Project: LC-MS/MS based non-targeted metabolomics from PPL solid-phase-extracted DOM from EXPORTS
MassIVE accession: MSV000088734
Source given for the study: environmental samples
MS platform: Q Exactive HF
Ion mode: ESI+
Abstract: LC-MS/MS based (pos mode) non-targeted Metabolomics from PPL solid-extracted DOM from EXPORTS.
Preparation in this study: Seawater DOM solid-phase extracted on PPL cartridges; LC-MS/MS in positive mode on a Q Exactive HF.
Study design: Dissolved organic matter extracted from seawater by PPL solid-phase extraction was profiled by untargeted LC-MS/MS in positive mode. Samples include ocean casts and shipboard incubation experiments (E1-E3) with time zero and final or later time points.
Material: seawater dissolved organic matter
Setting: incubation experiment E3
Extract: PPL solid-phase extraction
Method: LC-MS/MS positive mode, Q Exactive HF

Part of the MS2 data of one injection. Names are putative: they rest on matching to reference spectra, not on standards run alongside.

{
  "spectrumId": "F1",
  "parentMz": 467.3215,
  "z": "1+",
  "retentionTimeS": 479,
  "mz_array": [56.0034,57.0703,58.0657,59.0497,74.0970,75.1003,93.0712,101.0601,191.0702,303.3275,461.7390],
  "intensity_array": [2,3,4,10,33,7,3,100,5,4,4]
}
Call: Composition C23H47O9+; not identified further. This ion alone may not settle the call.
Peaks:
59.0497 C3H7O+
101.0601 C5H9O2+
191.0702 C11H11O3+

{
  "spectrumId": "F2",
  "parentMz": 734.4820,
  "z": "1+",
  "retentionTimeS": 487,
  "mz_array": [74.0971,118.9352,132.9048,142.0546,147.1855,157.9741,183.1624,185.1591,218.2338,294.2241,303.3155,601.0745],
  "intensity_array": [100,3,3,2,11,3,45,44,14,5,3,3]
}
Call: Not annotated.

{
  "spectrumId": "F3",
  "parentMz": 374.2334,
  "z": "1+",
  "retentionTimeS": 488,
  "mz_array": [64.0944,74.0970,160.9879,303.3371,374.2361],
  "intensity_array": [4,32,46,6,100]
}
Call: Composition C17H37NNaO4S+; not identified further. This ion alone may not settle the call.
Peaks:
74.0970 C4H12N+
160.9879 C3H6NaO4S+
374.2361 C17H37NNaO4S+ (precursor)

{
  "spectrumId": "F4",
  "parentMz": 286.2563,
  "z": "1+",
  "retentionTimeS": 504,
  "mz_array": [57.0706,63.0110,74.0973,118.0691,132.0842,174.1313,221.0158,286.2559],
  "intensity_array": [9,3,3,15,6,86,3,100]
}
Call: Composition C17H36NS+; not identified further.
Peaks:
57.0706 C4H9+
118.0691 C5H12NS+
132.0842 C6H14NS+
174.1313 C9H20NS+
286.2559 C17H36NS+ (precursor)

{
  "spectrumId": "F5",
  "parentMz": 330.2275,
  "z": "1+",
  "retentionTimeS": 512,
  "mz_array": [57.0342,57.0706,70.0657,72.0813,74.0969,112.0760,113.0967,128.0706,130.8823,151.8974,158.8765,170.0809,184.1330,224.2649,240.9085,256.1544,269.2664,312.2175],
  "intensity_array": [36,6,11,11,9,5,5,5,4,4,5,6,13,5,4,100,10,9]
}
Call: Likely formula C17H31NO5 ([M+H]+, ion C17H32NO5+).
Peaks:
57.0342 C3H5O+
57.0706 C4H9+
70.0657 C4H8N+
72.0813 C4H10N+
74.0969 C4H12N+
112.0760 C6H10NO+
113.0967 C7H13O+
128.0706 C6H10NO2+
170.0809 C8H12NO3+
184.1330 C10H18NO2+
256.1544 C13H22NO4+ (loss of C4H10O)
312.2175 C17H30NO4+ (loss of H2O)
Chance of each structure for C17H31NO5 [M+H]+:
CC(C)(C)OC(=O)N1CCCC(C(=O)OC(C)(C)C(C)(C)O)C1 (in silico) (0.14)
other (0.86)

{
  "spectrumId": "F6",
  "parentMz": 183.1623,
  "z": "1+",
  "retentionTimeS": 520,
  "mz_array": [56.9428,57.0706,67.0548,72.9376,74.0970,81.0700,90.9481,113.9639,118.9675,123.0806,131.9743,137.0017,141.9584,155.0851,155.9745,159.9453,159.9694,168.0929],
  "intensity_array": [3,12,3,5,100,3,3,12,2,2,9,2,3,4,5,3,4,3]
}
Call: No annotation.

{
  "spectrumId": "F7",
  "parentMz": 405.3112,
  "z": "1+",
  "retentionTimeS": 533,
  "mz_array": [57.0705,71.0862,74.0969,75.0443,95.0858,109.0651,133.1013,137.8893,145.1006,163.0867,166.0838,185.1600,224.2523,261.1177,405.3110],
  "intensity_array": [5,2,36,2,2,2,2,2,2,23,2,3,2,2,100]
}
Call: Level 4: C24H40N2O3 | [M+H]+.
Peaks:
57.0705 C4H9+
71.0862 C5H11+
74.0969 C4H12N+
75.0443 C3H7O2+
95.0858 C7H11+
109.0651 C7H9O+
133.1013 C10H13+
145.1006 C11H13+
163.0867 C9H11N2O+
405.3110 C24H41N2O3+ (precursor)

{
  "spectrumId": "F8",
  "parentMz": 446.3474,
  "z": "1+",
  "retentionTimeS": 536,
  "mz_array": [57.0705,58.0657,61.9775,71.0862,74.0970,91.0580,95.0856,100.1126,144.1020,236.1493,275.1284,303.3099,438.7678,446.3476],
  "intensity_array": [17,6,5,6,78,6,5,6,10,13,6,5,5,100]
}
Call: LDGTS 14:0, C24H47NO6, [M+H]+; lyso-DGTS or lyso-DGTA betaine lipid by its class-specific fragments.
Peaks:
57.0705 C4H9+
58.0657 C3H8N+
71.0862 C5H11+
74.0970 C4H12N+
95.0856 C7H11+
100.1126 C6H14N+
144.1020 C7H14NO2+
236.1493 C10H22NO5+
446.3476 C24H48NO6+ (precursor)

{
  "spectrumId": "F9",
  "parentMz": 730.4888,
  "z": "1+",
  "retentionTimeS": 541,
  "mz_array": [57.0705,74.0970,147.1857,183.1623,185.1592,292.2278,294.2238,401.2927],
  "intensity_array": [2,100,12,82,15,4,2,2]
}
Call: Unknown.

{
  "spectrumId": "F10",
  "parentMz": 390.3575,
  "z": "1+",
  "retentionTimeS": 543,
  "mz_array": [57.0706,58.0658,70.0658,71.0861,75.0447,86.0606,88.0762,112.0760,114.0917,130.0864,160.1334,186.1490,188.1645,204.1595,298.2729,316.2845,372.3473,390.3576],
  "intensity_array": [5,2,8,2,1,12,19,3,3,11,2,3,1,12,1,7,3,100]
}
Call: Composition C22H48NO4+; not identified further.
Peaks:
57.0706 C4H9+
58.0658 C3H8N+
70.0658 C4H8N+
71.0861 C5H11+
75.0447 C3H7O2+
86.0606 C4H8NO+
88.0762 C4H10NO+
112.0760 C6H10NO+
114.0917 C6H12NO+
130.0864 C6H12NO2+
160.1334 C8H18NO2+
186.1490 C10H20NO2+
188.1645 C10H22NO2+
204.1595 C10H22NO3+
372.3473 C22H46NO3+ (loss of H2O)
390.3576 C22H48NO4+ (precursor)

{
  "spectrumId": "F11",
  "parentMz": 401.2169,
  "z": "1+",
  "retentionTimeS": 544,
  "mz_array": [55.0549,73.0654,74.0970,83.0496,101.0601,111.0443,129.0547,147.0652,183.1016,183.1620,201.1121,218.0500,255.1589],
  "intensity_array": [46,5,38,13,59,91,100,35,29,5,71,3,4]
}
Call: Composition C20H33O8+; not identified further. Class: Carboxylic acids and derivatives.
Peaks:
55.0549 C4H7+
73.0654 C4H9O+
83.0496 C5H7O+
101.0601 C5H9O2+
111.0443 C6H7O2+
129.0547 C6H9O3+
147.0652 C6H11O4+
183.1016 C10H15O3+
201.1121 C10H17O4+
255.1589 C14H23O4+

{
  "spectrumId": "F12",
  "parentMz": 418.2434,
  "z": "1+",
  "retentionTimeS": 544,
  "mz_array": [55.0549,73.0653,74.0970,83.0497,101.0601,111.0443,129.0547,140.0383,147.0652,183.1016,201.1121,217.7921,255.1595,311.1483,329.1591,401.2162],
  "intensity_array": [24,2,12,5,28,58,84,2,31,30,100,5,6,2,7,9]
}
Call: Composition C20H36NO8+; not identified further.
Peaks:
55.0549 C4H7+
83.0497 C5H7O+
101.0601 C5H9O2+
111.0443 C6H7O2+
129.0547 C6H9O3+
147.0652 C6H11O4+
183.1016 C10H15O3+
201.1121 C10H17O4+
255.1595 C14H23O4+

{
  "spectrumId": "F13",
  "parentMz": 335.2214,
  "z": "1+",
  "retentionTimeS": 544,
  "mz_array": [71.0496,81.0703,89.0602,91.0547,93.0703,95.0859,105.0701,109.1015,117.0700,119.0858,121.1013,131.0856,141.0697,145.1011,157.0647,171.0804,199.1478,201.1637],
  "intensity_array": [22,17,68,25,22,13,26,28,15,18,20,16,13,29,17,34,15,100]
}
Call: Likely formula C20H30O4 ([M+H]+, ion C20H31O4+).
Peaks:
71.0496 C4H7O+
81.0703 C6H9+
91.0547 C7H7+
93.0703 C7H9+
95.0859 C7H11+
105.0701 C8H9+
109.1015 C8H13+
117.0700 C9H9+
119.0858 C9H11+
121.1013 C9H13+
131.0856 C10H11+
141.0697 C11H9+
145.1011 C11H13+
157.0647 C11H9O+
171.0804 C12H11O+
199.1478 C15H19+
201.1637 C15H21+
Chance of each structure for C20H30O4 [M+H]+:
CC(C)C1(O)C=C2C(=O)CC3C(C)(C(=O)O)CCCC3(C)C2CC1 (0.08)
CC1(C(=O)O)CCCC2(C)C3CC4OC(C)(C)C4(O)C=C3CCC12 (0.04)
other (0.88)

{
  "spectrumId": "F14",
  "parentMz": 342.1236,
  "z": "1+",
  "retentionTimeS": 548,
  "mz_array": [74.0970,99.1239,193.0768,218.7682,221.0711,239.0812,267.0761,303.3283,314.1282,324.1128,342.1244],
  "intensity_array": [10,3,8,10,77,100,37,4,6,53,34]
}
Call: Likely formula C21H15N3O2 ([M+H]+, ion C21H16N3O2+).
Peaks:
193.0768 C13H9N2+
221.0711 C14H9N2O+
239.0812 C14H11N2O2+
342.1244 C21H16N3O2+ (precursor)
Chance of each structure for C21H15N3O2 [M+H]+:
4-oxo-N,1-diphenylcinnoline-3-carboxamide, O=C(Nc1ccccc1)c1nn(-c2ccccc2)c2ccccc2c1=O (0.21)
O=C(Nc1ccccc1)c1nc2ccccc2n(-c2ccccc2)c1=O (in silico) (0.10)
other (0.69)

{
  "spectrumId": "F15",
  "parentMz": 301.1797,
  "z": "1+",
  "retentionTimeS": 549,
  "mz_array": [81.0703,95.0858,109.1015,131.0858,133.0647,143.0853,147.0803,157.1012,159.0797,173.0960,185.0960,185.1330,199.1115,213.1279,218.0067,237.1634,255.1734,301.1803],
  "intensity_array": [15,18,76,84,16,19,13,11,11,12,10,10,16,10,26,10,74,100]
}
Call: Likely formula C19H24O3 ([M+H]+, ion C19H25O3+). Class: Prenol lipids.
Peaks:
81.0703 C6H9+
95.0858 C7H11+
109.1015 C8H13+
131.0858 C10H11+
133.0647 C9H9O+
143.0853 C11H11+
147.0803 C10H11O+
157.1012 C12H13+
173.0960 C12H13O+
185.0960 C13H13O+
185.1330 C14H17+
199.1115 C14H15O+
213.1279 C15H17O+ (loss of C4H8O2)
301.1803 C19H25O3+ (precursor)
Chance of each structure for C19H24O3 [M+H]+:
Angustanoic acid G, CC(=O)c1ccc2c(c1)CCC1C(C)(C(=O)O)CCCC21C (0.49)
other (0.51)

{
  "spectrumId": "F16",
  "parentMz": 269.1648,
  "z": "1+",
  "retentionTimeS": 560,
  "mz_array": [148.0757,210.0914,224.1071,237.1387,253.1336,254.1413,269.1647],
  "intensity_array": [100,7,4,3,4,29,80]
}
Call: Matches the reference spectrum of Michler`s ketone. Formula C17H20N2O, ion [M+H]+, structure CN(C)c1ccc(C(=O)c2ccc(N(C)C)cc2)cc1. Compound class: Benzenoids / Benzene and substituted derivatives.
Peaks:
148.0757 C9H10NO+ from *C(=O)c1ccc(N(C)C)cc1
210.0914 C14H12NO+ (loss of C3H9N)
224.1071 C15H14NO+ (loss of C2H7N)
253.1336 C16H17N2O+ (loss of CH4)
254.1413 C16H18N2O+•
269.1647 C17H21N2O+ (precursor)

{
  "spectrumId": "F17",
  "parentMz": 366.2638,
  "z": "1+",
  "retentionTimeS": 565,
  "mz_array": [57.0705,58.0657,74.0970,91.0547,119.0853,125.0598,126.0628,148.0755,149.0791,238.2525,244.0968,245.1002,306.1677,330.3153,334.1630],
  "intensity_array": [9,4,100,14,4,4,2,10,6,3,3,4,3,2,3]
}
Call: Composition C21H36NO4+; not identified further.
Peaks:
57.0705 C4H9+
74.0970 C4H12N+
91.0547 C7H7+
119.0853 C9H11+
148.0755 C9H10NO+

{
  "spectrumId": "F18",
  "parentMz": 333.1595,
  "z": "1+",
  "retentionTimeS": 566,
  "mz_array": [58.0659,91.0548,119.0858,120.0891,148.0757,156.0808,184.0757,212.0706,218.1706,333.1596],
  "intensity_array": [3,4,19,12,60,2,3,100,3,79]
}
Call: Likely formula C21H20N2O2 ([M+H]+, ion C21H21N2O2+).
Peaks:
91.0548 C7H7+
119.0858 C9H11+
148.0757 C9H10NO+
212.0706 C13H10NO2+
333.1596 C21H21N2O2+ (precursor)

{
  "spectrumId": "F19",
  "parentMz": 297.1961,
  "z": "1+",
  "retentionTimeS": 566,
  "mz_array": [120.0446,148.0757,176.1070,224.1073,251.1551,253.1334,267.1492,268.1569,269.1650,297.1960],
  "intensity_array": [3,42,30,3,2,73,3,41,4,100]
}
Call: Likely formula C19H24N2O ([M+H]+, ion C19H25N2O+). Class: Benzene and substituted derivatives.
Peaks:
120.0446 C7H6NO+
148.0757 C9H10NO+
176.1070 C11H14NO+
224.1073 C15H14NO+ (loss of C4H11N)
253.1334 C16H17N2O+ (loss of C3H8)
268.1569 C17H20N2O+•
269.1650 C17H21N2O+ (loss of C2H4)
297.1960 C19H25N2O+ (precursor)
Chance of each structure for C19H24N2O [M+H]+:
[4-(diethylamino)phenyl]-[4-(ethylamino)phenyl]methanone, CCNc1ccc(C(=O)c2ccc(N(CC)CC)cc2)cc1 (0.30)
other (0.70)

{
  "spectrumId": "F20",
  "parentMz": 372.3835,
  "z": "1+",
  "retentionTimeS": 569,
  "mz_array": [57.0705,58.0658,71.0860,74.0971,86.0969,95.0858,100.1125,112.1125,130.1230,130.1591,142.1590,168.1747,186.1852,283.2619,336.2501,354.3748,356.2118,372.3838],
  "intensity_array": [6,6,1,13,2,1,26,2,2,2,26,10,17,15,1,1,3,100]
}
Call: Likely formula C23H49NO2 ([M+H]+, ion C23H50NO2+).
Peaks:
57.0705 C4H9+
58.0658 C3H8N+
71.0860 C5H11+
74.0971 C4H12N+
86.0969 C5H12N+
95.0858 C7H11+
100.1125 C6H14N+
112.1125 C7H14N+
130.1230 C7H16NO+
130.1591 C8H20N+
142.1590 C9H20N+
168.1747 C11H22N+
186.1852 C11H24NO+
354.3748 C23H48NO+ (loss of H2O)
372.3838 C23H50NO2+ (precursor)

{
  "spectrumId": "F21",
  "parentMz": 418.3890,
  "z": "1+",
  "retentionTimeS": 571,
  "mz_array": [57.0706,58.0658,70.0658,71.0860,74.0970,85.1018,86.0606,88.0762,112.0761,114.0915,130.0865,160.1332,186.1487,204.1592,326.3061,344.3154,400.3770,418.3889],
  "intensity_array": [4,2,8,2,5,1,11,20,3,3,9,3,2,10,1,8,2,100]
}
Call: Likely formula C24H51NO4 ([M+H]+, ion C24H52NO4+). Class: Organooxygen compounds.
Peaks:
57.0706 C4H9+
58.0658 C3H8N+
70.0658 C4H8N+
71.0860 C5H11+
74.0970 C4H12N+
85.1018 C6H13+
86.0606 C4H8NO+
88.0762 C4H10NO+
112.0761 C6H10NO+
114.0915 C6H12NO+
130.0865 C6H12NO2+
160.1332 C8H18NO2+
186.1487 C10H20NO2+
204.1592 C10H22NO3+
418.3889 C24H52NO4+ (precursor)

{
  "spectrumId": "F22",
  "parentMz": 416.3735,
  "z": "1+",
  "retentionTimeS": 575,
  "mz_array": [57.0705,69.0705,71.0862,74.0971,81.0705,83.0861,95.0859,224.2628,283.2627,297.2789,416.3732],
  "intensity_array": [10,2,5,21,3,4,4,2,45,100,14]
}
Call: Composition C24H50NO4+; not identified further. Class: Fatty Acyls.
Peaks:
57.0705 C4H9+
71.0862 C5H11+
74.0971 C4H12N+
83.0861 C6H11+
297.2789 C19H37O2+
416.3732 C24H50NO4+ (precursor)

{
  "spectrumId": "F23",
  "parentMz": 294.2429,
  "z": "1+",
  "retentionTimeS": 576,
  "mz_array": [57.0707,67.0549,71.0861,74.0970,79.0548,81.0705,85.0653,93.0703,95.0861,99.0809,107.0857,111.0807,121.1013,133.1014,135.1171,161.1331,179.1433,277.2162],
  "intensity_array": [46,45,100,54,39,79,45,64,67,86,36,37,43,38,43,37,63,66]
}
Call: Composition C18H32NO2+; not identified further.
Peaks:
57.0707 C4H9+
67.0549 C5H7+
71.0861 C5H11+
79.0548 C6H7+
81.0705 C6H9+
85.0653 C5H9O+
93.0703 C7H9+
95.0861 C7H11+
99.0809 C6H11O+
107.0857 C8H11+
111.0807 C7H11O+
121.1013 C9H13+
133.1014 C10H13+
135.1171 C10H15+
161.1331 C12H17+
179.1433 C12H19O+
277.2162 C18H29O2+ (loss of NH3)

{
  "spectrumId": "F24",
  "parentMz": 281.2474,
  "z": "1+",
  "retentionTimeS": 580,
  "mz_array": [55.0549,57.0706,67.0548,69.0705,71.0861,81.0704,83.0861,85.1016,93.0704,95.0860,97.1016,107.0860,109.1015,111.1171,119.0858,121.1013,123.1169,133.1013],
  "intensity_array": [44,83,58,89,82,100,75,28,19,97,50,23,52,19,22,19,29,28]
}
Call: Composition C18H33O2+; not identified further. Class: Fatty Acyls.
Peaks:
55.0549 C4H7+
57.0706 C4H9+
67.0548 C5H7+
69.0705 C5H9+
71.0861 C5H11+
81.0704 C6H9+
83.0861 C6H11+
85.1016 C6H13+
93.0704 C7H9+
95.0860 C7H11+
97.1016 C7H13+
107.0860 C8H11+
109.1015 C8H13+
111.1171 C8H15+
119.0858 C9H11+
121.1013 C9H13+
123.1169 C9H15+
133.1013 C10H13+
Chance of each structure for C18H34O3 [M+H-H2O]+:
10-Oxooctadecanoic acid, CCCCCCCCC(=O)CCCCCCCCC(=O)O (0.30)
FA 18:1+1O, CCCCCCCCC1OC1CCCCCCCC(=O)O (0.03)
other (0.67)

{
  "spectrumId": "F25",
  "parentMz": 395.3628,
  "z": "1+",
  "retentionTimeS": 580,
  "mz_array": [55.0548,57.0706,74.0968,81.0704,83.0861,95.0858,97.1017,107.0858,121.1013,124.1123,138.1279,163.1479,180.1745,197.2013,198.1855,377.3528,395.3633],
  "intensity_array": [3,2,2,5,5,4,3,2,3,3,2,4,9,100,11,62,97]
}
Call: Tentative composition C24H47N2O2+.
Peaks:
81.0704 C6H9+
83.0861 C6H11+
180.1745 C12H22N+
197.2013 C12H25N2+
198.1855 C12H24NO+
377.3528 C24H45N2O+ (loss of H2O)
395.3633 C24H47N2O2+ (precursor)

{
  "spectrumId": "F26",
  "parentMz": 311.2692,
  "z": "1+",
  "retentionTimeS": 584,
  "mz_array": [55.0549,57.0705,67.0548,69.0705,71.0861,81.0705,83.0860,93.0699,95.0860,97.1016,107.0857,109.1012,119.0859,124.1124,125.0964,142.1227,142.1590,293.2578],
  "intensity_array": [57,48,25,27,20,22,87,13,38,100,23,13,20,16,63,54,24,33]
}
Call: Tentative composition C18H35N2O2+.
Peaks:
55.0549 C4H7+
57.0705 C4H9+
67.0548 C5H7+
69.0705 C5H9+
71.0861 C5H11+
81.0705 C6H9+
83.0860 C6H11+
93.0699 C7H9+
95.0860 C7H11+
97.1016 C7H13+
107.0857 C8H11+
109.1012 C8H13+
119.0859 C9H11+
124.1124 C8H14N+
125.0964 C8H13O+
142.1227 C8H16NO+
142.1590 C9H20N+

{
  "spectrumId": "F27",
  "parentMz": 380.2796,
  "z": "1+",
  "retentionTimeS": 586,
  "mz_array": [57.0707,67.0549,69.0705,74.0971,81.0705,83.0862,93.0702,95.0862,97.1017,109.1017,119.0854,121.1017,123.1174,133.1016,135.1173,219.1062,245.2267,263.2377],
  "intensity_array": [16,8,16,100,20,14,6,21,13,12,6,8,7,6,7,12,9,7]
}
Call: Composition C22H38NO4+; not identified further.
Peaks:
57.0707 C4H9+
67.0549 C5H7+
69.0705 C5H9+
74.0971 C4H12N+
81.0705 C6H9+
83.0862 C6H11+
93.0702 C7H9+
95.0862 C7H11+
97.1017 C7H13+
109.1017 C8H13+
119.0854 C9H11+
121.1017 C9H13+
123.1174 C9H15+
133.1016 C10H13+
135.1173 C10H15+
245.2267 C18H29+
263.2377 C18H31O+
Chance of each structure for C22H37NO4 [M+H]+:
(2,5-dioxopyrrolidin-1-yl) (Z)-octadec-9-enoate, CCCCCCCCC=CCCCCCCCC(=O)ON1C(=O)CCC1=O (0.08)
CCCCCCC(O)CC=CCCCCCCCC(=O)N1C(=O)CCC1=O (in silico) (0.05)
other (0.87)

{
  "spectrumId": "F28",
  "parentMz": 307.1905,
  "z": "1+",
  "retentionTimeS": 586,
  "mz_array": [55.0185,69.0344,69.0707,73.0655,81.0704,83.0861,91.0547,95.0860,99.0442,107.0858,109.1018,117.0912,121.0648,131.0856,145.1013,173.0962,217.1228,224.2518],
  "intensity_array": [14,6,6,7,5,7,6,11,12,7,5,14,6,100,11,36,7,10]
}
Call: Composition C18H27O4+; not identified further.
Peaks:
55.0185 C3H3O+
69.0344 C4H5O+
69.0707 C5H9+
73.0655 C4H9O+
81.0704 C6H9+
83.0861 C6H11+
91.0547 C7H7+
95.0860 C7H11+
99.0442 C5H7O2+
107.0858 C8H11+
109.1018 C8H13+
117.0912 C6H13O2+
121.0648 C8H9O+
131.0856 C10H11+
145.1013 C11H13+
173.0962 C12H13O+
217.1228 C14H17O2+ (loss of C4H10O2)

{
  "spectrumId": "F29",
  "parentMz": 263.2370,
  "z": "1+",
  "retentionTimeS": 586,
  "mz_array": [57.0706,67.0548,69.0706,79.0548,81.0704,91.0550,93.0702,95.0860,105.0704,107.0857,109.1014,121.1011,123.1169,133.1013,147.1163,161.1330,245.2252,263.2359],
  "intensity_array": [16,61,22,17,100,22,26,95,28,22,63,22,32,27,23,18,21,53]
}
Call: FA 18:2, C18H32O2, [M+H-H2O]+ (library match). (fatty acid).
Peaks:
57.0706 C4H9+
67.0548 C5H7+
69.0706 C5H9+
79.0548 C6H7+
81.0704 C6H9+
91.0550 C7H7+
93.0702 C7H9+
95.0860 C7H11+
105.0704 C8H9+
107.0857 C8H11+
109.1014 C8H13+
121.1011 C9H13+
123.1169 C9H15+
133.1013 C10H13+
147.1163 C11H15+
161.1330 C12H17+
263.2359 C18H31O+ (precursor)
